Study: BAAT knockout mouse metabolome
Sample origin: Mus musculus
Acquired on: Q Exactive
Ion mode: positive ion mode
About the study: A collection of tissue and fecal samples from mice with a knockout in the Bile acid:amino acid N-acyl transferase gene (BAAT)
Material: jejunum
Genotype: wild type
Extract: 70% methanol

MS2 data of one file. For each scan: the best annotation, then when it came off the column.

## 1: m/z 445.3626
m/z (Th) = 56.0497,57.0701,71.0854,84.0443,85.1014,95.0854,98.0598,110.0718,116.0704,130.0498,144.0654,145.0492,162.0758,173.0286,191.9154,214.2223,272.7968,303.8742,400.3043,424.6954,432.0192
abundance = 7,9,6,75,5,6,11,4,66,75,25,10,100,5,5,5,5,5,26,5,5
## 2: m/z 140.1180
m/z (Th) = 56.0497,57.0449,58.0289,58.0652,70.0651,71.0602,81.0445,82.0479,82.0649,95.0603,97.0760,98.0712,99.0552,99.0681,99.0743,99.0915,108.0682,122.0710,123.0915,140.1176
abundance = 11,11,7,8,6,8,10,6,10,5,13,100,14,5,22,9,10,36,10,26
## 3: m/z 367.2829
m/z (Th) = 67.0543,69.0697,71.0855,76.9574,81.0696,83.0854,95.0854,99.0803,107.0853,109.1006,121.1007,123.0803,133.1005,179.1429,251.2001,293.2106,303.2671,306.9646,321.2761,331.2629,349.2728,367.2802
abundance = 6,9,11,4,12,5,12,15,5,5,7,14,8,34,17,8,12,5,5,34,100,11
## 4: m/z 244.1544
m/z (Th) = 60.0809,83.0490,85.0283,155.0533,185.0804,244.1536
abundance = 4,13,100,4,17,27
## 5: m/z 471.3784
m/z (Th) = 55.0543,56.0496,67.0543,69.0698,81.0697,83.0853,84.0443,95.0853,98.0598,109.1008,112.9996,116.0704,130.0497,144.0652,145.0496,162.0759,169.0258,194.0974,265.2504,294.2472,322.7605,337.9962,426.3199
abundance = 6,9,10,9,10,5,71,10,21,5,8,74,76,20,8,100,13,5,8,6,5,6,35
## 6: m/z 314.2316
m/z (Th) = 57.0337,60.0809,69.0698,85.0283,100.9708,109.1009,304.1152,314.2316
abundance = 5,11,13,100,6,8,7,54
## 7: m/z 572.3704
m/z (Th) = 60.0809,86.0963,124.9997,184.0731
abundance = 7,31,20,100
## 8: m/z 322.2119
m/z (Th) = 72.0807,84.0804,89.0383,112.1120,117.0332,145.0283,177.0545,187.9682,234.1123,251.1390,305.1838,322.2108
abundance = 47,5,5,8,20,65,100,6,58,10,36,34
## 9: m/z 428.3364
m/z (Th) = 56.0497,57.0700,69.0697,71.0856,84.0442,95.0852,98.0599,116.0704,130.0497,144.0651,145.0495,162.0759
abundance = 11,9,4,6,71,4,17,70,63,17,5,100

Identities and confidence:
1 (445.3626): Likely formula C24H45NO5 ([M+NH4]+, ion C24H49N2O5+). Observed at 8.5 min.
Peak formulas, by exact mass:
- 56.0497 C3H6N+
- 57.0701 C4H9+
- 71.0854 C5H11+
- 84.0443 C4H6NO+
- 85.1014 C6H13+
- 95.0854 C7H11+
- 98.0598 C5H8NO+
- 116.0704 C5H10NO2+
- 130.0498 C5H8NO3+
- 144.0654 C6H10NO3+
- 145.0492 C6H9O4+
- 162.0758 C6H12NO4+
- 400.3043 C22H42NO5+
Candidates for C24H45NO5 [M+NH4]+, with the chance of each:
- 2-(octadecanoylamino)hexanedioic acid, CCCCCCCCCCCCCCCCCC(=O)NC(CCCC(=O)O)C(=O)O (in silico), p=0.19
- something else, p=0.81
2 (140.1180): The ion is C7H14N3+. Observed at 9.9 min.
Peak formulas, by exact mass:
- 56.0497 C3H6N+
- 57.0449 C2H5N2+
- 58.0652 C3H8N+
- 70.0651 C4H8N+
- 71.0602 C3H7N2+
- 81.0445 C4H5N2+
- 82.0649 C5H8N+
- 95.0603 C5H7N2+
- 97.0760 C5H9N2+
- 98.0712 C4H8N3+
- 99.0915 C5H11N2+
- 108.0682 C6H8N2+•
- 123.0915 C7H11N2+
- 140.1176 C7H14N3+ precursor
3 (367.2829): Likely formula C22H38O4 ([M+H]+, ion C22H39O4+). Observed at 9.1 min.
Peak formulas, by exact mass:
- 67.0543 C5H7+
- 69.0697 C5H9+
- 71.0855 C5H11+
- 81.0696 C6H9+
- 83.0854 C6H11+
- 95.0854 C7H11+
- 99.0803 C6H11O+
- 107.0853 C8H11+
- 109.1006 C8H13+
- 121.1007 C9H13+
- 123.0803 C8H11O+
- 133.1005 C10H13+
- 179.1429 C12H19O+
- 251.2001 C16H27O2+
- 293.2106 C18H29O3+
- 303.2671 C21H35O+
- 331.2629 C22H35O2+
- 349.2728 C22H37O3+
- 367.2802 C22H39O4+ precursor
4 (244.1544): [M+H]+ of CAR 5:1, C12H21NO4 (rule-based lipid annotation). Observed at 3.3 min.
Peak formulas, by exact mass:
- 60.0809 C3H10N+
- 83.0490 C5H7O+
- 85.0283 C4H5O2+
- 185.0804 C9H13O4+
- 244.1536 C12H22NO4+ precursor
5 (471.3784): Likely formula C26H47NO5 ([M+NH4]+, ion C26H51N2O5+). Class: Carboxylic acids and derivatives. Observed at 8.6 min.
Peak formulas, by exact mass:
- 55.0543 C4H7+
- 56.0496 C3H6N+
- 67.0543 C5H7+
- 69.0698 C5H9+
- 81.0697 C6H9+
- 83.0853 C6H11+
- 84.0443 C4H6NO+
- 95.0853 C7H11+
- 98.0598 C5H8NO+
- 109.1008 C8H13+
- 116.0704 C5H10NO2+
- 130.0497 C5H8NO3+
- 144.0652 C6H10NO3+
- 145.0496 C6H9O4+
- 162.0759 C6H12NO4+
- 426.3199 C24H44NO5+
6 (314.2316): The ion is C17H32NO4+. Class: Fatty Acyls. Observed at 5.2 min.
Peak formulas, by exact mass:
- 57.0337 C3H5O+
- 60.0809 C3H10N+
- 69.0698 C5H9+
- 85.0283 C4H5O2+
- 109.1009 C8H13+
- 314.2316 C17H32NO4+ precursor
7 (572.3704): Lipid LPC 22:4 (C30H54NO7P, [M+H]+); chains and positions are not fixed. Observed at 7.7 min.
Peak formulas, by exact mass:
- 60.0809 C3H10N+
- 86.0963 C5H12N+
- 124.9997 C2H6O4P+
- 184.0731 C5H15NO4P+
8 (322.2119): Likely formula C17H27N3O3 ([M+H]+, ion C17H28N3O3+). Observed at 1.1 min.
Peak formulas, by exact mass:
- 72.0807 C4H10N+
- 84.0804 C5H10N+
- 89.0383 C7H5+
- 112.1120 C7H14N+
- 117.0332 C8H5O+
- 145.0283 C9H5O2+
- 177.0545 C10H9O3+
- 234.1123 C13H16NO3+
- 251.1390 C13H19N2O3+
- 322.2108 C17H28N3O3+ precursor
Candidates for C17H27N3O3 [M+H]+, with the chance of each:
- COc1cc(C=CC(=O)NCCCNCCCCN)ccc1O (in silico), p=0.18
- COc1cc(C=CC(=O)NCCCCNCCCN)ccc1O, p=0.16
- something else, p=0.66
9 (428.3364): The ion is C24H46NO5+. Class: Carboxylic acids and derivatives. Observed at 9.0 min.
Peak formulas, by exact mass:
- 56.0497 C3H6N+
- 57.0700 C4H9+
- 69.0697 C5H9+
- 71.0856 C5H11+
- 84.0442 C4H6NO+
- 95.0852 C7H11+
- 98.0599 C5H8NO+
- 116.0704 C5H10NO2+
- 130.0497 C5H8NO3+
- 144.0651 C6H10NO3+
- 145.0495 C6H9O4+
- 162.0759 C6H12NO4+
